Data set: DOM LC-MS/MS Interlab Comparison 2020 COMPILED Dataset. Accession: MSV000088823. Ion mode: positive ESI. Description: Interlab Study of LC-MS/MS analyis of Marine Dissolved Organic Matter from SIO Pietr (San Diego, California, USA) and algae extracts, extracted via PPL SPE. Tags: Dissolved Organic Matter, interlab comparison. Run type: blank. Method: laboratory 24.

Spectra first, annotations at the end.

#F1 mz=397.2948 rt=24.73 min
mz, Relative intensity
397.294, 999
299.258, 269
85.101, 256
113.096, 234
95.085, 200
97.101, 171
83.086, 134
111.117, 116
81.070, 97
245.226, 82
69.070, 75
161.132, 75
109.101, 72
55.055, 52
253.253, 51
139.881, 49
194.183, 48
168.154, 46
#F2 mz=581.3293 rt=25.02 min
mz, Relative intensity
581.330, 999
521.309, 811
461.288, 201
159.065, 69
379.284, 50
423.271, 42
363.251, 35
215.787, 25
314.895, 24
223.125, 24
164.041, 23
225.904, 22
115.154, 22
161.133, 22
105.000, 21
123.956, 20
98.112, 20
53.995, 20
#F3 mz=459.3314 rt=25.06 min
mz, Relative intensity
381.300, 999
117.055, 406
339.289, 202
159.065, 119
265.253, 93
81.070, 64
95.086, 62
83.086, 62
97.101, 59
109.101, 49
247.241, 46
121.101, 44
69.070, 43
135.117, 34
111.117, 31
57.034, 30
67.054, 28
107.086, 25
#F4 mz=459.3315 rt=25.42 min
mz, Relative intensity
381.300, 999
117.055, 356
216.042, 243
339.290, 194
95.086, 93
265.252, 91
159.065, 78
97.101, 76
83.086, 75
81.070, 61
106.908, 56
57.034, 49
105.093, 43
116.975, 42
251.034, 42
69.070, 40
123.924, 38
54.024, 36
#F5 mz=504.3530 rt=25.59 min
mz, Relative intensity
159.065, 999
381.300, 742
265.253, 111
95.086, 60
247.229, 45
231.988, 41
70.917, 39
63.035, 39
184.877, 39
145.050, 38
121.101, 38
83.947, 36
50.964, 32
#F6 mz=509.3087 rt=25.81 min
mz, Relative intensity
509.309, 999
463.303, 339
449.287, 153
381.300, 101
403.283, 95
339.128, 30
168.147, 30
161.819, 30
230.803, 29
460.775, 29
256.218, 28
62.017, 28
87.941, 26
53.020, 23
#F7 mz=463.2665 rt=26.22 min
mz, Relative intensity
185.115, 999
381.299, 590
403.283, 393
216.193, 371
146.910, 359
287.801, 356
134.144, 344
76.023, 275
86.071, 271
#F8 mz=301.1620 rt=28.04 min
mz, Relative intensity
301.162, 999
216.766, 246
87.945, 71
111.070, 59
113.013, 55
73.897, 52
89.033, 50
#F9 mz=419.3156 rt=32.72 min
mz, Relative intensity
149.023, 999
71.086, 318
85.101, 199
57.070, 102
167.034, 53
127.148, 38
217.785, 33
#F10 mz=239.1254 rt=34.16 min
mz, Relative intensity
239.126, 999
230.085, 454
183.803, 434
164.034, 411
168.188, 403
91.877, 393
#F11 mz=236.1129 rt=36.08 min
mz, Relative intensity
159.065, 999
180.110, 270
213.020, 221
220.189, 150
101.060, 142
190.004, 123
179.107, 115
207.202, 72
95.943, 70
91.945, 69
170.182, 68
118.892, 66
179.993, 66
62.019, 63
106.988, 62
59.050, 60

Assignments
F1 (397.2948): Composition C23H41O5+; not identified further.
Assigned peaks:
  55.055 C4H7+
  69.070 C5H9+
  81.070 C6H9+
  83.086 C6H11+
  85.101 C6H13+
  95.085 C7H11+
  97.101 C7H13+
  109.101 C8H13+
  111.117 C8H15+
  113.096 C7H13O+
  161.132 C12H17+
  245.226 C18H29+
  253.253 C17H33O+
  299.258 C18H35O3+ loss of C5H6O2
  397.294 C23H41O5+ (precursor)
F2 (581.3293): C29H50NaO10+; most likely C29H50O10 as [M+Na]+. No structure assigned.
Assigned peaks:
  159.065 C7H11O4+
  363.251 C20H36NaO4+
  379.284 C23H39O4+
  423.271 C22H40NaO6+
  461.288 C25H42NaO6+
  521.309 C27H46NaO8+ loss of C2H4O2
  581.330 C29H50NaO10+ (precursor)
F3 (459.3314): C25H47O7+; most likely C25H46O7 as [M+H]+. No structure assigned.
Possible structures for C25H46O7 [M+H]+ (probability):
  CCCCCCCCCCCCCCCC(CC(=O)OC(CO)COC(C)=O)OC(C)=O: 0.09
  something else: 0.91
Assigned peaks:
  69.070 C5H9+
  81.070 C6H9+
  83.086 C6H11+
  95.086 C7H11+
  97.101 C7H13+
  109.101 C8H13+
  117.055 C5H9O3+
  121.101 C9H13+
  159.065 C7H11O4+
  247.241 C18H31+
  265.253 C18H33O+
  339.289 C21H39O3+
  381.300 C23H41O4+ loss of C2H6O3
F4 (459.3315): C25H47O7+; most likely C25H46O7 as [M+H]+. No structure assigned.
Possible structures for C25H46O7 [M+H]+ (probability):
  CCCCCCCCCCCCCCCC(CC(=O)OC(CO)COC(C)=O)OC(C)=O: 0.09
  something else: 0.91
Assigned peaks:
  57.034 C3H5O+
  81.070 C6H9+
  83.086 C6H11+
  95.086 C7H11+
  97.101 C7H13+
  117.055 C5H9O3+
  159.065 C7H11O4+
  265.252 C18H33O+
  339.290 C21H39O3+
  381.300 C23H41O4+ loss of C2H6O3
F5 (504.3530): C26H50NO8+; most likely C26H46O8 as [M+NH4]+. No structure assigned.
Assigned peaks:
  95.086 C7H11+
  159.065 C7H11O4+
  265.253 C18H33O+
  381.300 C23H41O4+
F6 (509.3087): C26H46NaO8+; most likely C26H46O8 as [M+Na]+. No structure assigned.
Assigned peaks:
  381.300 C23H41O4+
  403.283 C23H40NaO4+
  449.287 C24H42NaO6+ loss of C2H4O2
  463.303 C25H44NaO6+ loss of CH2O2
  509.309 C26H46NaO8+ (precursor)
F7 (463.2665): Not annotated.
F8 (301.1620): No annotation.
F9 (419.3156): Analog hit: a known compound | CC(CC(=O)OCC=CCO)C1CCC2C3CCC4CC(O)CCC4(C)C3CCC12C | [M+H]+ | delta -14.0157 | -CH2. Ion C26H43O4+, neutral C26H42O4. Likely change: one CH2 fewer (demethylated form or lower homolog).
Assigned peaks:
  57.070 C4H9+
  71.086 C5H11+
  85.101 C6H13+
  127.148 C9H19+
  149.023 C8H5O3+
  167.034 C8H7O4+
F10 (239.1254): Not annotated.
F11 (236.1129): Composition C9H18NO6+; not identified further.
Possible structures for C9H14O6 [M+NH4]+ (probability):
  triacetin, CC(=O)OCC(COC(C)=O)OC(C)=O: 0.29
  dimethyl 3-acetyloxypentanedioate, COC(=O)CC(CC(=O)OC)OC(C)=O: 0.03
  something else: 0.68
Assigned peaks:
  59.050 C3H7O+
  101.060 C5H9O2+
  159.065 C7H11O4+ loss of C2H7NO2
